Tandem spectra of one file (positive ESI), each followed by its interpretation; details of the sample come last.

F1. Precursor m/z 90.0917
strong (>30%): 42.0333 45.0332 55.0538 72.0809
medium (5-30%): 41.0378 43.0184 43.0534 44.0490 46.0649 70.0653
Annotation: The ion is C4H12NO+. Possibly formed in the source. (p = 1.00). Eluted at 19.9 min.

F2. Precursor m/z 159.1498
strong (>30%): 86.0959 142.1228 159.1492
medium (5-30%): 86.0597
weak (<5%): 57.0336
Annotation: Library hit: C3:0 Cadaverine; C8H18N2O; [M+H]+; CCC(=O)NCCCCCN. No standard was run, so an isomer is possible. Eluted at 19.9 min.

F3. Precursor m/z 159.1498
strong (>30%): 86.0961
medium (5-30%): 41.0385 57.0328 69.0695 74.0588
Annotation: Likely formula C8H18N2O ([M+H]+, ion C8H19N2O+). Class: Carboxylic acids and derivatives. (p = 1.00). Eluted at 19.9 min.
Chance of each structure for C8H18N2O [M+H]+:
C3:0 Cadaverine, CCC(=O)NCCCCCN 30%
something else 70%

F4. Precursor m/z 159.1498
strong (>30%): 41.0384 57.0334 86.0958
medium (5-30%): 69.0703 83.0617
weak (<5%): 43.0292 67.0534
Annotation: Fragment formulas: 86.0958 C5H12N+, 69.0703 C5H9+, 57.0334 C3H5O+, 41.0384 C3H5+. Likely formula C8H18N2O ([M+H]+, ion C8H19N2O+). Class: Carboxylic acids and derivatives. (p = 0.98). Eluted at 19.9 min.
Chance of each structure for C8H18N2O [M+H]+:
C3:0 Cadaverine, CCC(=O)NCCCCCN 23%
something else 77%

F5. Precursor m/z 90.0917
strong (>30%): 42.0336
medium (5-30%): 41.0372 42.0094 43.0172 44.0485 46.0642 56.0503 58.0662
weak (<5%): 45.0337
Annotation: Likely formula C4H11NO ([M+H]+, ion C4H12NO+). Class: Organonitrogen compounds. (p = 0.95). Eluted at 19.9 min.
Chance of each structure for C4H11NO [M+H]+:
Dimethylethanolamine, CN(C)CCO 35%
something else 65%

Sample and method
Organism: Mus musculus
Mass spectrometer: Agilent 6545 series quadrupole
Material: feces
Strain: C57BL/6
Treatment: naive, no treatment
Mouse group: A
Time: day 0
Data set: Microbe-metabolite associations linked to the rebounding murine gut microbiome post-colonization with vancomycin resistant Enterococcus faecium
